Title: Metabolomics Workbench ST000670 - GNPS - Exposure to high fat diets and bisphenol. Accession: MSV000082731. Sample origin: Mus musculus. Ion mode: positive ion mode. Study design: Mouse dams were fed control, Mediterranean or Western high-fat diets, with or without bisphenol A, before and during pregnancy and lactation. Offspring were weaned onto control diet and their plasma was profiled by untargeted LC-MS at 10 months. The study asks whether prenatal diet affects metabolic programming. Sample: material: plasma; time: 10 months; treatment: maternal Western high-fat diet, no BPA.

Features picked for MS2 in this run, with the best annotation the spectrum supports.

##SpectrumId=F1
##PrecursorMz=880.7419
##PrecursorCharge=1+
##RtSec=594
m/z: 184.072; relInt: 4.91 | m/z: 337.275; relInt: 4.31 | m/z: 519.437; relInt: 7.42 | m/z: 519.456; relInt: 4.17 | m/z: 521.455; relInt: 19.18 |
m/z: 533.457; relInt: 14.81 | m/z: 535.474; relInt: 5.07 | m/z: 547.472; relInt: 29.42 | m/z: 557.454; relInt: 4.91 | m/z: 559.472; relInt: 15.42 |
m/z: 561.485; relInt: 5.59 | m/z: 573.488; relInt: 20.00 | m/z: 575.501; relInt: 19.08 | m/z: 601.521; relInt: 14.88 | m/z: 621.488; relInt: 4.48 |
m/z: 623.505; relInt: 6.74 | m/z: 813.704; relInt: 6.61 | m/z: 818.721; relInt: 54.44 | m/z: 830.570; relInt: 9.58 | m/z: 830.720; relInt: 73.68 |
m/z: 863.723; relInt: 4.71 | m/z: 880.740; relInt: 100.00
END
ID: Composition C56H98NO6+; not identified further. Class: Glycerolipids. (p = 0.93).
Peak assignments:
  880.740 precursor
  830.720 C52H96NO6+ (loss of C4H2)
  623.505 C41H67O4+
  621.488 C41H65O4+
  601.521 C39H69O4+
  575.501 C37H67O4+
  573.488 C37H65O4+
  561.485 C36H65O4+
  559.472 C36H63O4+
  557.454 C36H61O4+
  547.472 C35H63O4+
  535.474 C34H63O4+
  533.457 C34H61O4+
  521.455 C33H61O4+
  519.456 C37H59O+
  519.437 C33H59O4+
  337.275 C21H37O3+

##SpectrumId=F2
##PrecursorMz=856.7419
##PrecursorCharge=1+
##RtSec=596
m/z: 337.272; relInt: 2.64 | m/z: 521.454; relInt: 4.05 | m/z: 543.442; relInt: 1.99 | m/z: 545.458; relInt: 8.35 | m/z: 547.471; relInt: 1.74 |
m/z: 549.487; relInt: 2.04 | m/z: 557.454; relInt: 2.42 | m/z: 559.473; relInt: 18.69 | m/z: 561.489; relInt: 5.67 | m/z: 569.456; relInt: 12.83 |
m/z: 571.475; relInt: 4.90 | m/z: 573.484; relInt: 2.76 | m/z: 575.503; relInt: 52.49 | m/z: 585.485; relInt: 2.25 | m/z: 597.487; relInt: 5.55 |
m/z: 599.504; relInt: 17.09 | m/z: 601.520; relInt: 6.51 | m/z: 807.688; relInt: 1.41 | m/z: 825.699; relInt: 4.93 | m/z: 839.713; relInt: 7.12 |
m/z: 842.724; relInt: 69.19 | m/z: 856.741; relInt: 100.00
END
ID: Composition C54H98NO6+; not identified further. Class: Glycerolipids. (p = 0.99).
Peak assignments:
  856.741 precursor
  842.724 C53H96NO6+ (loss of CH2)
  839.713 C54H95O6+ (loss of NH3)
  825.699 C53H93O6+ (loss of CH5N)
  601.520 C39H69O4+
  599.504 C39H67O4+
  597.487 C39H65O4+
  575.503 C37H67O4+
  571.475 C37H63O4+
  569.456 C37H61O4+
  561.489 C36H65O4+
  559.473 C36H63O4+
  545.458 C35H61O4+
  521.454 C33H61O4+

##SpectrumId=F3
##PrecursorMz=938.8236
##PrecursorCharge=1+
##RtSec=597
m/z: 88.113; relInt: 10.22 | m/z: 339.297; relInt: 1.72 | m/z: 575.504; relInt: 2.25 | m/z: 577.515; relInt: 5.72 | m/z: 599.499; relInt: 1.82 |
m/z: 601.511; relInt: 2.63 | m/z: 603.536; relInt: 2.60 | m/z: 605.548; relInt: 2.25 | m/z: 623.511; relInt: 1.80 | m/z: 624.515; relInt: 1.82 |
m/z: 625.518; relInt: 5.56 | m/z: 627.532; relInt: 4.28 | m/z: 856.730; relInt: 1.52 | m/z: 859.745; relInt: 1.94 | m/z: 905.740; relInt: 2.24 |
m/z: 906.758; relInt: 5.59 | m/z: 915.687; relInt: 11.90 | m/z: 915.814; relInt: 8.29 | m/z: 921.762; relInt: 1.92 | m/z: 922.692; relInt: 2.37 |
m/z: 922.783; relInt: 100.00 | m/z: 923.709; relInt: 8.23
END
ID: Composition C60H108NO6+; not identified further. Class: Glycerolipids. (p = 0.90).
Peak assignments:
  922.783 C59H104NO6+ (loss of CH4)
  627.532 C41H71O4+
  625.518 C41H69O4+
  577.515 C37H69O4+

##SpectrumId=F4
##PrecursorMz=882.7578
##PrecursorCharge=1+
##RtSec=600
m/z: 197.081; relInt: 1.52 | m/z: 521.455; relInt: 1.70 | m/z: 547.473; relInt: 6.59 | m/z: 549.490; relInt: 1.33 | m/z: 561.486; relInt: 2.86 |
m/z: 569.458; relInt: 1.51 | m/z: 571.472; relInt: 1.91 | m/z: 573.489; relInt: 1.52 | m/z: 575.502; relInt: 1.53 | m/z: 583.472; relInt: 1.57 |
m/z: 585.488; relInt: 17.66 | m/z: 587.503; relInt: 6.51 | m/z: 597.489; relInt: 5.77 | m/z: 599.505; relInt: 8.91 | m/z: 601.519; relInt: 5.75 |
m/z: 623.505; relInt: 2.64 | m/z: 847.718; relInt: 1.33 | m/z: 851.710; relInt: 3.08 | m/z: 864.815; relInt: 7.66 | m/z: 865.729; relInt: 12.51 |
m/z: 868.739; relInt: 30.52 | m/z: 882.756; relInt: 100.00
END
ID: Composition C56H100NO6+; not identified further. Class: Glycerolipids. (p = 0.99).
Peak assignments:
  882.756 precursor
  868.739 C55H98NO6+ (loss of CH2)
  865.729 C56H97O6+ (loss of NH3)
  851.710 C55H95O6+ (loss of CH5N)
  847.718 C56H95O5+ (loss of H2O + NH3)
  623.505 C41H67O4+
  601.519 C39H69O4+
  599.505 C39H67O4+
  597.489 C39H65O4+
  587.503 C38H67O4+
  585.488 C38H65O4+
  583.472 C38H63O4+
  575.502 C37H67O4+
  573.489 C37H65O4+
  571.472 C37H63O4+
  569.458 C37H61O4+
  561.486 C36H65O4+
  549.490 C35H65O4+
  547.473 C35H63O4+
  521.455 C33H61O4+
  197.081 C10H13O4+

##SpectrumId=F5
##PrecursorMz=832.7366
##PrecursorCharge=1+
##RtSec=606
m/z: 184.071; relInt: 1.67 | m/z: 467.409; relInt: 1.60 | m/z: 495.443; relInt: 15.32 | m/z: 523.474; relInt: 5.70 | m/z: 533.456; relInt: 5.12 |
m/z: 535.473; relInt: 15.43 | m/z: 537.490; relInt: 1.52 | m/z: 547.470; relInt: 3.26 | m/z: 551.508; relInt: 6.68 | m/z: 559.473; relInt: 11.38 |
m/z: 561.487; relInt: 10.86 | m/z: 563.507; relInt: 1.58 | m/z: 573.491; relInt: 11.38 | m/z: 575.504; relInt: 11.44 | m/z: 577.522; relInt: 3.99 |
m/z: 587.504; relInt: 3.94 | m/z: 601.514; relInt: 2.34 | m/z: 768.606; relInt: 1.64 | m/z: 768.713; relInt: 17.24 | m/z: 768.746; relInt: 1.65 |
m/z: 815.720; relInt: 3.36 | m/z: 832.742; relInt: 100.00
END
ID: Composition C52H98NO6+; not identified further. Class: Glycerolipids. (p = 0.99).
Peak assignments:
  832.742 precursor
  768.713 C47H94NO6+ (loss of C5H4)
  601.514 C39H69O4+
  587.504 C38H67O4+
  577.522 C37H69O4+
  575.504 C37H67O4+
  573.491 C37H65O4+
  563.507 C36H67O4+
  561.487 C36H65O4+
  559.473 C36H63O4+
  551.508 C35H67O4+
  547.470 C35H63O4+
  537.490 C34H65O4+
  535.473 C34H63O4+
  533.456 C34H61O4+
  523.474 C33H63O4+
  495.443 C31H59O4+
  467.409 C29H55O4+

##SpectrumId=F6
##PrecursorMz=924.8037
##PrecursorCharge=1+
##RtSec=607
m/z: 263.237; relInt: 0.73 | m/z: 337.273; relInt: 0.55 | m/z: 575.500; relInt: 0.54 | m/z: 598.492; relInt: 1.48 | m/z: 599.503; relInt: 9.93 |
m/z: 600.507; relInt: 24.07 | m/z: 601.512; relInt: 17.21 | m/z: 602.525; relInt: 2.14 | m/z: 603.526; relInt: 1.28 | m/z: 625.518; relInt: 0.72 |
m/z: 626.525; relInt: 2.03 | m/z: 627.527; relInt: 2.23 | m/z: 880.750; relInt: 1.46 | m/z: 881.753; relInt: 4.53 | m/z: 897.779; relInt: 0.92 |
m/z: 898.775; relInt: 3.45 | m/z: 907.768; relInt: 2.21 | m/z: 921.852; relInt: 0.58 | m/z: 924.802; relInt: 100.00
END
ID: Composition C59H106NO6+; not identified further. Class: Glycerolipids. (p = 1.00).
Peak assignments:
  924.802 precursor
  907.768 C59H103O6+ (loss of NH3)
  881.753 C57H101O6+ (loss of C2H5N)
  599.503 C39H67O4+

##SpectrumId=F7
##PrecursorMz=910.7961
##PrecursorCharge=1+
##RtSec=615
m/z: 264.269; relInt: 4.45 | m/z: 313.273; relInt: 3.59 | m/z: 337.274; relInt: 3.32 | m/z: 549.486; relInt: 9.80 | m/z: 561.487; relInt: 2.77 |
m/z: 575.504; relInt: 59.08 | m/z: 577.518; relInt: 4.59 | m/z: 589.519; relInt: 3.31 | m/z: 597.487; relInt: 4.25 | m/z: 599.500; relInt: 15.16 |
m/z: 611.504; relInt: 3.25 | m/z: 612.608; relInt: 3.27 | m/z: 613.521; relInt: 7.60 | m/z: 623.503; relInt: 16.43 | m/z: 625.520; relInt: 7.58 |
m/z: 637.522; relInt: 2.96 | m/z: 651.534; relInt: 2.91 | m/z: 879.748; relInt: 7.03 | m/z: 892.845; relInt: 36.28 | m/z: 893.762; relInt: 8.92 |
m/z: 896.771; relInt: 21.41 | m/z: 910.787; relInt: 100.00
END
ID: Composition C58H104NO6+; not identified further. Class: Glycerolipids. (p = 1.00).
Peak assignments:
  910.787 precursor
  896.771 C57H102NO6+ (loss of CH2)
  893.762 C58H101O6+ (loss of NH3)
  879.748 C57H99O6+ (loss of CH5N)
  651.534 C43H71O4+
  637.522 C42H69O4+
  625.520 C41H69O4+
  623.503 C41H67O4+
  613.521 C40H69O4+
  612.608 C42H78NO+
  611.504 C40H67O4+
  599.500 C39H67O4+
  597.487 C39H65O4+
  589.519 C38H69O4+
  577.518 C37H69O4+
  575.504 C37H67O4+
  561.487 C36H65O4+
  549.486 C35H65O4+
  337.274 C21H37O3+
  313.273 C19H37O3+
  264.269 C18H34N+

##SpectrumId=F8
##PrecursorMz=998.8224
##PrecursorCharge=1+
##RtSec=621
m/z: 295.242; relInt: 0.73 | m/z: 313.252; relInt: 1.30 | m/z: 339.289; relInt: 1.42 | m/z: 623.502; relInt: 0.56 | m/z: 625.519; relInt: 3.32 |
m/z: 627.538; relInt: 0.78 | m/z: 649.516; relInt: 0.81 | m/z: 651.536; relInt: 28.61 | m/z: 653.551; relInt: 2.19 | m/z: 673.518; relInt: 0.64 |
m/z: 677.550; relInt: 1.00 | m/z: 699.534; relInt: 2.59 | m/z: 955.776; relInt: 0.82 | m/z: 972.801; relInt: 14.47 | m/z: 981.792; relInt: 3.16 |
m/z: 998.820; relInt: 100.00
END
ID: Composition C65H108NO6+; not identified further. Class: Glycerolipids. (p = 0.97).
Peak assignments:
  998.820 precursor
  981.792 C65H105O6+ (loss of NH3)
  972.801 C63H106NO6+ (loss of C2H2)
  699.534 C47H71O4+
  653.551 C43H73O4+
  651.536 C43H71O4+
  625.519 C41H69O4+
  339.289 C21H39O3+
  313.252 C22H33O+

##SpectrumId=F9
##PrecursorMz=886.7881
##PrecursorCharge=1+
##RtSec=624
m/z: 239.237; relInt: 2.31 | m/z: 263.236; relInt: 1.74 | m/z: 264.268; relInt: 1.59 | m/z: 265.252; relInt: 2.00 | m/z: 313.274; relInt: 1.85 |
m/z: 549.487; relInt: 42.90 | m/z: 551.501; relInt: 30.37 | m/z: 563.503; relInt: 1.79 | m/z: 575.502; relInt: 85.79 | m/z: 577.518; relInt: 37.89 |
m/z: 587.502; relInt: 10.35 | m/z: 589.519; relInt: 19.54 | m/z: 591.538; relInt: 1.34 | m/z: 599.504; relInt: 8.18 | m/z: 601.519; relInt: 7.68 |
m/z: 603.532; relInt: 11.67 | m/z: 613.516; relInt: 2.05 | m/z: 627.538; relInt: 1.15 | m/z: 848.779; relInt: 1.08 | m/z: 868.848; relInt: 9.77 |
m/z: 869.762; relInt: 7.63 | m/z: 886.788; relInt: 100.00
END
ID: Ion formula probably C56H104NO6+.
Peak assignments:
  886.788 precursor
  869.762 C56H101O6+ (loss of NH3)
  603.532 C39H71O4+
  601.519 C39H69O4+
  599.504 C39H67O4+
  589.519 C38H69O4+
  587.502 C38H67O4+
  577.518 C37H69O4+
  575.502 C37H67O4+
  551.501 C35H67O4+
  549.487 C35H65O4+

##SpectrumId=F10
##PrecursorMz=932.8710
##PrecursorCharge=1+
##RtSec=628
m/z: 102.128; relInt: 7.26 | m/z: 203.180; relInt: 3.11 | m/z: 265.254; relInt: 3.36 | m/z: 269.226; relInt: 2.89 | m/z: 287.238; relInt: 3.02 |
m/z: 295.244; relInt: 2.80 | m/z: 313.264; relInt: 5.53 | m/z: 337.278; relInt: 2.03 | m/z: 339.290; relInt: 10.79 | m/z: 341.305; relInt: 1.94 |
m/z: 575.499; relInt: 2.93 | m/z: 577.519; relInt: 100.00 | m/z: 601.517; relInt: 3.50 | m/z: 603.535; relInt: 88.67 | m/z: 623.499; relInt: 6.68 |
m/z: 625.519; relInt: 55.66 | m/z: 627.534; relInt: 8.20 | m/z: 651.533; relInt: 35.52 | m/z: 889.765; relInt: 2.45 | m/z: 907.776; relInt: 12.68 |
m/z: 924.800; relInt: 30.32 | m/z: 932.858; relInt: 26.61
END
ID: Ion C59H114NO6+, likely [M+NH4]+ of C59H110O6; structure open. Class: Glycerolipids. (p = 0.91).
Peak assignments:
  932.858 precursor
  603.535 C39H71O4+
  577.519 C37H69O4+
  339.290 C21H39O3+

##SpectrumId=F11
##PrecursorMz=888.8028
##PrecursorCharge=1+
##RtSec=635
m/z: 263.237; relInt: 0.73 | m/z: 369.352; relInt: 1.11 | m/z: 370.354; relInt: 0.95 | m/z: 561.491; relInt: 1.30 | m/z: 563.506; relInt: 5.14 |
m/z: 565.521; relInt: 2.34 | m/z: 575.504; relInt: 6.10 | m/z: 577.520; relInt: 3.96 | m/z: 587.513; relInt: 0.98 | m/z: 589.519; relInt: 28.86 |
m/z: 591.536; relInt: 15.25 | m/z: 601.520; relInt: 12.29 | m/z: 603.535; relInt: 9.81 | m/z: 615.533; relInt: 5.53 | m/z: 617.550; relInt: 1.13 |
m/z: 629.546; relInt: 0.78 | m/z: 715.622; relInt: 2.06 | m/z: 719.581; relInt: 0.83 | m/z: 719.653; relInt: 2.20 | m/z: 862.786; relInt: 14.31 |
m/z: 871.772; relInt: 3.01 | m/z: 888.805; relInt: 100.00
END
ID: Composition C56H106NO6+; not identified further. Class: Glycerolipids. (p = 1.00).
Peak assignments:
  888.805 precursor
  871.772 C56H103O6+ (loss of NH3)
  862.786 C54H104NO6+ (loss of C2H2)
  719.653 C46H87O5+ (loss of C10H19NO)
  715.622 C46H83O5+ (loss of C10H23NO)
  615.533 C40H71O4+
  603.535 C39H71O4+
  601.520 C39H69O4+
  591.536 C38H71O4+
  589.519 C38H69O4+
  577.520 C37H69O4+
  575.504 C37H67O4+
  565.521 C36H69O4+
  563.506 C36H67O4+
  561.491 C36H65O4+

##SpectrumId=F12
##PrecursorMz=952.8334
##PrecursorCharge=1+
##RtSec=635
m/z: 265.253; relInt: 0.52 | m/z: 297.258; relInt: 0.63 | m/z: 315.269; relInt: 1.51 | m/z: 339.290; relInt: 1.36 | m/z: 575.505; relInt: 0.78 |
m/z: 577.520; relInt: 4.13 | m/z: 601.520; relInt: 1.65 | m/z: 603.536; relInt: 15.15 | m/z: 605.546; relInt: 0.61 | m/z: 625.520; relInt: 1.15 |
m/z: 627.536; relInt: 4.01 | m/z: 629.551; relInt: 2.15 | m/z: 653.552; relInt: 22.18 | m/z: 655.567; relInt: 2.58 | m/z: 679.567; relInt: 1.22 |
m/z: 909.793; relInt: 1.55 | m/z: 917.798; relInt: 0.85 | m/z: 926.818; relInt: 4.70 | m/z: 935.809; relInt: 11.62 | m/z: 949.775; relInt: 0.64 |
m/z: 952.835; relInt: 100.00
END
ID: Composition C61H110NO6+; not identified further. Class: Glycerolipids. (p = 1.00).
Peak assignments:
  952.835 precursor
  935.809 C61H107O6+ (loss of NH3)
  926.818 C59H108NO6+ (loss of C2H2)
  909.793 C59H105O6+ (loss of C2H5N)
  679.567 C45H75O4+
  655.567 C43H75O4+
  653.552 C43H73O4+
  629.551 C41H73O4+
  627.536 C41H71O4+
  625.520 C41H69O4+
  603.536 C39H71O4+
  601.520 C39H69O4+
  577.520 C37H69O4+
  339.290 C21H39O3+
  315.269 C22H35O+

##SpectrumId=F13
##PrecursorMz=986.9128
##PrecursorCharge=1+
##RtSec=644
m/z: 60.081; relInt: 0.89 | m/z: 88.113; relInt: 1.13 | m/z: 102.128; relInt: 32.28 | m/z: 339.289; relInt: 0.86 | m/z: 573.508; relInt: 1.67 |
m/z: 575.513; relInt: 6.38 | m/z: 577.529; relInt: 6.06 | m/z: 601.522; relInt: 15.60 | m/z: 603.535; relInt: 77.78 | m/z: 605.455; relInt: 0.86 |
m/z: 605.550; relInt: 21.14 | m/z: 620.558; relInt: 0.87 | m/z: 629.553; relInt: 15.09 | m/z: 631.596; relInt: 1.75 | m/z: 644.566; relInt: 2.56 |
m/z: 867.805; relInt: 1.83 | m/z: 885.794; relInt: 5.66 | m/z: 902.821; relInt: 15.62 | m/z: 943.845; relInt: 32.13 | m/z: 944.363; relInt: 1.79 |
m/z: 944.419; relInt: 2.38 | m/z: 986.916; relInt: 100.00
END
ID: Composition C63H120NO6+; not identified further. Class: Glycerolipids. (p = 0.99).
Peak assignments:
  986.916 precursor
  902.821 C57H108NO6+ (loss of C6H12)
  885.794 C57H105O6+ (loss of C6H15N)
  629.553 C41H73O4+
  605.550 C39H73O4+
  603.535 C39H71O4+
  601.522 C39H69O4+

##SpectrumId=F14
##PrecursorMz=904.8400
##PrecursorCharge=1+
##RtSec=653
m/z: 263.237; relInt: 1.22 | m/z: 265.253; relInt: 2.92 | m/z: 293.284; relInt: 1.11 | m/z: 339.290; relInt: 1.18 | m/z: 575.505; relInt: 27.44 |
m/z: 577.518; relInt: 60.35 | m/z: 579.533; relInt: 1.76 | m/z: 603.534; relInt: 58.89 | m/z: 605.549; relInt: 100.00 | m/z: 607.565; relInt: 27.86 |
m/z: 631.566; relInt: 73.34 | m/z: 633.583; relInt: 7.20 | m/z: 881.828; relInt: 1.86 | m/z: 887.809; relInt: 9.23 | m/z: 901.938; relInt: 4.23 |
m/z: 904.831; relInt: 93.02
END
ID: Ion C57H110NO6+, likely [M+NH4]+ of C57H106O6; structure open. Class: Glycerolipids. (p = 0.99).
Peak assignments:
  904.831 precursor
  887.809 C57H107O6+ (loss of NH3)
  633.583 C41H77O4+
  631.566 C41H75O4+
  607.565 C39H75O4+
  605.549 C39H73O4+
  603.534 C39H71O4+
  577.518 C37H69O4+
  575.505 C37H67O4+

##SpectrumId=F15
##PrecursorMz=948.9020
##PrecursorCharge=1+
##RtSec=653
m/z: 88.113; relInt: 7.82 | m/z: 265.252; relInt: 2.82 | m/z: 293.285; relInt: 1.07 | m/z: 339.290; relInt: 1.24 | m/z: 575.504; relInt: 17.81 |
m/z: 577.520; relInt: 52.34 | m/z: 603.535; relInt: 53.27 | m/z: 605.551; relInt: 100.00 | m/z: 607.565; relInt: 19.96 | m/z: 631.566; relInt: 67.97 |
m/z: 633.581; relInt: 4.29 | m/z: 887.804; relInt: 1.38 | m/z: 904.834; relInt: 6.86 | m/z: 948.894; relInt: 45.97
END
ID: Ion C60H118NO6+, likely [M+NH4]+ of C60H114O6; structure open. Class: Glycerolipids. (p = 0.93).
Peak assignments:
  948.894 precursor
  904.834 C57H110NO6+ (loss of C3H8)
  633.581 C41H77O4+
  607.565 C39H75O4+
  605.551 C39H73O4+
  577.520 C37H69O4+

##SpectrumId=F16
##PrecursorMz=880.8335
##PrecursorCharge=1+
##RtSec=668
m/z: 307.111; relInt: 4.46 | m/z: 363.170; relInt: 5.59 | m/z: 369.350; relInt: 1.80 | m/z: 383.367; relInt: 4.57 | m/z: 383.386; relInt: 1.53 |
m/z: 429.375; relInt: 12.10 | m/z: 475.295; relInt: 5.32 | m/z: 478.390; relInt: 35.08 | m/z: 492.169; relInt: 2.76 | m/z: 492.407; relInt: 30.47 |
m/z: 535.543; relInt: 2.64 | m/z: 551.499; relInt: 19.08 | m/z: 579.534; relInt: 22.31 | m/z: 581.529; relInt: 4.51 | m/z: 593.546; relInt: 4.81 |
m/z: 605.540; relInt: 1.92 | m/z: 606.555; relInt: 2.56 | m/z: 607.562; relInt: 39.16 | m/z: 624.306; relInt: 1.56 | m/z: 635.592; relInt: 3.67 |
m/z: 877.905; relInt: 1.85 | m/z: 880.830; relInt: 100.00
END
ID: Composition C55H110NO6+; not identified further. Class: Glycerolipids. (p = 0.93).
Peak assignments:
  880.830 precursor
  635.592 C41H79O4+
  607.562 C39H75O4+
  593.546 C38H73O4+
  579.534 C37H71O4+
  551.499 C35H67O4+
  535.543 C36H71O2+
  478.390 C29H52NO4+
  429.375 C29H49O2+
  383.367 C28H47+
  369.350 C27H45+

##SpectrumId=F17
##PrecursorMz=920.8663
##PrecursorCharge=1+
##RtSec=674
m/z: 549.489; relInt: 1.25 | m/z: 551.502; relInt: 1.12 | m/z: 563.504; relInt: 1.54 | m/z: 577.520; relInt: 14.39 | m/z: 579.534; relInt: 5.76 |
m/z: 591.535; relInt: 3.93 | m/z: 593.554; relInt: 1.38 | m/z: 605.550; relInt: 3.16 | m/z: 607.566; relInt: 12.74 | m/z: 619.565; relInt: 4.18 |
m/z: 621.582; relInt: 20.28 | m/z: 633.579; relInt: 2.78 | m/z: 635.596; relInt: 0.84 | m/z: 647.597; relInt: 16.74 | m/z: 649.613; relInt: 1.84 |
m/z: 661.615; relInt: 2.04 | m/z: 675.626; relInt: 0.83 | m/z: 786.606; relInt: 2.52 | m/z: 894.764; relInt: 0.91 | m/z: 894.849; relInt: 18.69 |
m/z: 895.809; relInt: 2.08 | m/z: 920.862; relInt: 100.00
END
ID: Composition C58H114NO6+; not identified further. Class: Glycerolipids. (p = 0.99).
Peak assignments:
  920.862 precursor
  894.849 C56H112NO6+ (loss of C2H2)
  675.626 C44H83O4+
  661.615 C43H81O4+
  649.613 C42H81O4+
  647.597 C42H79O4+
  635.596 C41H79O4+
  633.579 C41H77O4+
  621.582 C40H77O4+
  619.565 C40H75O4+
  607.566 C39H75O4+
  605.550 C39H73O4+
  593.554 C38H73O4+
  591.535 C38H71O4+
  579.534 C37H71O4+
  577.520 C37H69O4+
  563.504 C36H67O4+
  551.502 C35H67O4+
  549.489 C35H65O4+

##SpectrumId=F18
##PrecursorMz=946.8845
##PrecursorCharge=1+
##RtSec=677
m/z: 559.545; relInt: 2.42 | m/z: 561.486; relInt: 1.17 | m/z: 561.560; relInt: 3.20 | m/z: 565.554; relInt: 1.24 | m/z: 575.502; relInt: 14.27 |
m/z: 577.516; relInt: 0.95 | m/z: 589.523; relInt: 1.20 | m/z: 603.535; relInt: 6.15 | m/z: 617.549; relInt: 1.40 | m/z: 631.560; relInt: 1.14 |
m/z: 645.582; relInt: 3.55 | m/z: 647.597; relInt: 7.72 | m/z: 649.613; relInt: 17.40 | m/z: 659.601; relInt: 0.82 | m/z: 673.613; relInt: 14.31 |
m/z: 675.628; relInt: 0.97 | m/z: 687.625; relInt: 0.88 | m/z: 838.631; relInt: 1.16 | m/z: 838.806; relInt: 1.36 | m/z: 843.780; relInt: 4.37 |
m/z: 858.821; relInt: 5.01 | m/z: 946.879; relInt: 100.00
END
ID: Composition C60H116NO6+; not identified further. Class: Glycerolipids. (p = 1.00).
Peak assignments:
  946.879 precursor
  858.821 C56H108NO4+ (loss of C4H8O2)
  843.780 C55H103O5+ (loss of C5H13NO)
  687.625 C45H83O4+
  675.628 C44H83O4+
  673.613 C44H81O4+
  659.601 C43H79O4+
  649.613 C42H81O4+
  647.597 C42H79O4+
  645.582 C42H77O4+
  631.560 C41H75O4+
  617.549 C40H73O4+
  603.535 C39H71O4+
  589.523 C38H69O4+
  577.516 C37H69O4+
  575.502 C37H67O4+
  565.554 C37H73O3+
  561.560 C38H73O2+
  561.486 C36H65O4+
  559.545 C38H71O2+

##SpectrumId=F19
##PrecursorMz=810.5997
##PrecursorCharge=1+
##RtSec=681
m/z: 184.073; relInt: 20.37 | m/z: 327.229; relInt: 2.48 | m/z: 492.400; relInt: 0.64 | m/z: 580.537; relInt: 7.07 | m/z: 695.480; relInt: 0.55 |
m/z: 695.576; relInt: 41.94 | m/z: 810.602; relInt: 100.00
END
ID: Ion C46H85NO8P+, likely [M+H]+ of C46H84NO8P; structure open. Class: Glycerophospholipids. (p = 0.92).
Peak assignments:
  810.602 precursor
  184.073 C5H15NO4P+

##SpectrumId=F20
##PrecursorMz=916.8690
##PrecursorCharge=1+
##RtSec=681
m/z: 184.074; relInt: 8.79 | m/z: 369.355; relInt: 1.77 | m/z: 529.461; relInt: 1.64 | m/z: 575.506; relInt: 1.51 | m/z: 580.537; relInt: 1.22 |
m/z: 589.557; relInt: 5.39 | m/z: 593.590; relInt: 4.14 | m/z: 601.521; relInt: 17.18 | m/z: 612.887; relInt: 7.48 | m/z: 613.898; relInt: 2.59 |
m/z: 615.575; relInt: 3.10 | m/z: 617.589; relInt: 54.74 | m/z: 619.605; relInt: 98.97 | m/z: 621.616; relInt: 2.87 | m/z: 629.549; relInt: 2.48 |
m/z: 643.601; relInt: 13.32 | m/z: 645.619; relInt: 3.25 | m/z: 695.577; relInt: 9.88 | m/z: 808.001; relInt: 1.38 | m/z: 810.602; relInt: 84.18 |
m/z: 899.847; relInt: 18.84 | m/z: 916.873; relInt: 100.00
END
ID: Ion formula probably C59H114NO5+.
Peak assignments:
  916.873 precursor
  899.847 C59H111O5+ (loss of NH3)
  643.601 C43H79O3+
  619.605 C41H79O3+
  617.589 C41H77O3+
  593.590 C39H77O3+
  589.557 C39H73O3+

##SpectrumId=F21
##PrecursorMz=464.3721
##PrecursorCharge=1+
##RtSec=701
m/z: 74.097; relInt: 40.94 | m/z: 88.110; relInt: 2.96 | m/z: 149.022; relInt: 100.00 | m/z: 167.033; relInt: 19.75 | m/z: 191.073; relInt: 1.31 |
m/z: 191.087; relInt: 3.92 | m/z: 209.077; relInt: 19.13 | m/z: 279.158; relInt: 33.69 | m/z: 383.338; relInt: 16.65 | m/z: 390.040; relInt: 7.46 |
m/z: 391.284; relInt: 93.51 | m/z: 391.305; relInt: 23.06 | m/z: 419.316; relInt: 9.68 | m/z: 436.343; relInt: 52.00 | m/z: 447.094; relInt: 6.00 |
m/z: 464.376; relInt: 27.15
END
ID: Composition C28H50NO4+; not identified further. Class: Benzene and substituted derivatives. (p = 0.94).
Peak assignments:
  464.376 precursor
  436.343 C26H46NO4+ (loss of C2H4)
  419.316 C26H43O4+ (loss of C2H7N)
  391.284 C24H39O4+ (loss of C4H11N)
  279.158 C16H23O4+ (loss of C12H27N)
  167.033 C8H7O4+
  149.022 C8H5O3+
